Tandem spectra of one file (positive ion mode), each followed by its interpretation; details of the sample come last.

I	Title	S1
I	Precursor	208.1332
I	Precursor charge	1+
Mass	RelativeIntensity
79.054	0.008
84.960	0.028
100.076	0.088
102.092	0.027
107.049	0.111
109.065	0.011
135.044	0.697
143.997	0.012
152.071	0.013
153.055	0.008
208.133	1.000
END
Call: Composition C12H18NO2+; not identified further. Estimated probability 0.99. It comes off at 404 s.
Peaks:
- 208.133 = precursor
- 135.044 = C8H7O2+
- 107.049 = C7H7O+
- 100.076 = C5H10NO+

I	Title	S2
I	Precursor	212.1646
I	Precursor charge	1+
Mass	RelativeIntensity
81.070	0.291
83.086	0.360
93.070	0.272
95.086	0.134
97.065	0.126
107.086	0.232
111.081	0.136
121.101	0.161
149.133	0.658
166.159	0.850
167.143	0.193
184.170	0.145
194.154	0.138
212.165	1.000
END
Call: Composition C12H22NO2+; not identified further. Estimated probability 1.00. It comes off at 400 s.
Peaks:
- 212.165 = precursor
- 194.154 = C12H20NO+
- 184.170 = C11H22NO+
- 167.143 = C11H19O+
- 166.159 = C11H20N+
- 149.133 = C11H17+
- 121.101 = C9H13+
- 111.081 = C7H11O+
- 107.086 = C8H11+
- 97.065 = C6H9O+
- 95.086 = C7H11+
- 93.070 = C7H9+
- 83.086 = C6H11+
- 81.070 = C6H9+

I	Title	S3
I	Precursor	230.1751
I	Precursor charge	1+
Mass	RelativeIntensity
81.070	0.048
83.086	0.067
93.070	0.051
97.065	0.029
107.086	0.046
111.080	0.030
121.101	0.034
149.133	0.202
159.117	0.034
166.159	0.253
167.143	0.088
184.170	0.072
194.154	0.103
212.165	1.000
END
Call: C12H24NO3+; most likely C12H23NO3 as [M+H]+. No structure assigned. Likely class: Fatty Acyls. Estimated probability 0.98. It comes off at 401 s.
Peaks:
- 212.165 = C12H22NO2+
- 194.154 = C12H20NO+
- 184.170 = C11H22NO+
- 167.143 = C11H19O+
- 166.159 = C11H20N+
- 149.133 = C11H17+
- 107.086 = C8H11+
- 93.070 = C7H9+
- 83.086 = C6H11+
- 81.070 = C6H9+
Structure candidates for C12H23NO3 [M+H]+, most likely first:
- 0.21 12-amino-12-oxododecanoic acid, NC(=O)CCCCCCCCCCC(=O)O (in silico)
- 0.79 not listed

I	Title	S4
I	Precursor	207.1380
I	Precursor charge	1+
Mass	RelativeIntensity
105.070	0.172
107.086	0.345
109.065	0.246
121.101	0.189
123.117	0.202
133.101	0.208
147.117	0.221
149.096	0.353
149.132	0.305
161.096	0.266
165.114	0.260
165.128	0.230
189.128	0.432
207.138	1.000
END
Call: Composition C13H19O2+; not identified further. Estimated probability 1.00. It comes off at 397 s.
Peaks:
- 207.138 = precursor
- 189.128 = C13H17O+
- 165.128 = C11H17O+
- 161.096 = C11H13O+
- 149.132 = C11H17+
- 149.096 = C10H13O+
- 147.117 = C11H15+
- 133.101 = C10H13+
- 123.117 = C9H15+
- 121.101 = C9H13+
- 109.065 = C7H9O+
- 107.086 = C8H11+
- 105.070 = C8H9+

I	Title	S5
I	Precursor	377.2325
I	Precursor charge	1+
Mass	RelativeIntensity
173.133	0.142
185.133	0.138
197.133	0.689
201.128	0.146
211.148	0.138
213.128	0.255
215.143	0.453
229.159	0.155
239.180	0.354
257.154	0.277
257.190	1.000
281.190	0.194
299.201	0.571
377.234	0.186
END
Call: Composition C22H33O5+; not identified further. Estimated probability 1.00. It comes off at 400 s.
Peaks:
- 377.234 = precursor
- 299.201 = C20H27O2+
- 281.190 = C20H25O+
- 257.190 = C18H25O+
- 257.154 = C17H21O2+
- 239.180 = C18H23+
- 229.159 = C16H21O+
- 215.143 = C15H19O+
- 213.128 = C15H17O+
- 211.148 = C16H19+
- 201.128 = C14H17O+
- 197.133 = C15H17+
- 185.133 = C14H17+
- 173.133 = C13H17+

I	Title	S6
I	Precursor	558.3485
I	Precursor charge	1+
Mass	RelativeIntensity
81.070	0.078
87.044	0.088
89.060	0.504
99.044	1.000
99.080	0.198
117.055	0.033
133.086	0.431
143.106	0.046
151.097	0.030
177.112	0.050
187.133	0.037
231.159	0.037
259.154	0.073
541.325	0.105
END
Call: C25H52NO12+; most likely C25H48O12 as [M+NH4]+. No structure assigned. Estimated probability 0.99. It comes off at 399 s.
Peaks:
- 259.154 = C13H23O5+
- 177.112 = C8H17O4+
- 143.106 = C8H15O2+
- 133.086 = C6H13O3+
- 99.080 = C6H11O+
- 99.044 = C5H7O2+
- 89.060 = C4H9O2+
- 87.044 = C4H7O2+
- 81.070 = C6H9+

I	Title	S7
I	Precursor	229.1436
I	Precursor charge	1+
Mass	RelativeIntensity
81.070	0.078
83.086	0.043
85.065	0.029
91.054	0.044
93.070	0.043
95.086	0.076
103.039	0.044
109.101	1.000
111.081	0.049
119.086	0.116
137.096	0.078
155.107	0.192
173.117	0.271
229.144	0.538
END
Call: C12H21O4+; most likely C12H20O4 as [M+H]+. No structure assigned. Estimated probability 0.92. It comes off at 404 s.
Peaks:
- 229.144 = precursor
- 173.117 = C9H17O3+
- 155.107 = C9H15O2+
- 137.096 = C9H13O+
- 119.086 = C9H11+
- 111.081 = C7H11O+
- 109.101 = C8H13+
- 103.039 = C4H7O3+
- 95.086 = C7H11+
- 93.070 = C7H9+
- 91.054 = C7H7+
- 83.086 = C6H11+
- 81.070 = C6H9+

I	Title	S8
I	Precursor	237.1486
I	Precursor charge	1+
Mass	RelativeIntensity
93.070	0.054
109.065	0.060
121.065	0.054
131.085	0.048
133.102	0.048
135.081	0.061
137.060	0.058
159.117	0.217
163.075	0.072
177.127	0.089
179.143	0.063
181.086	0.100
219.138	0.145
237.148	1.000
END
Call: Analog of parthenolide (C=C1C(=O)OC2C1CCC(C)=CCCC1(C)OC21); mass difference -12.0000, -C. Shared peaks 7, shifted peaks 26. That gives C14H20O3 ([M+H]+). Treat the relationship as a lead only. It comes off at 402 s.
Peaks:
- 237.148 = precursor
- 219.138 = C14H19O2+
- 177.127 = C12H17O+
- 163.075 = C10H11O2+
- 159.117 = C12H15+
- 137.060 = C8H9O2+
- 135.081 = C9H11O+
- 133.102 = C10H13+
- 131.085 = C10H11+
- 121.065 = C8H9O+
- 109.065 = C7H9O+
- 93.070 = C7H9+

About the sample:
Source given for the study: environmental samples
MS platform: Q Exactive
Study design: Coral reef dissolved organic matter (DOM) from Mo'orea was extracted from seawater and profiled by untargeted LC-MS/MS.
Method: Q Exactive LC-MS/MS, PPL extract
Material: seawater DOM (PPL extract)
Setting: coral reef, Mo'orea
Data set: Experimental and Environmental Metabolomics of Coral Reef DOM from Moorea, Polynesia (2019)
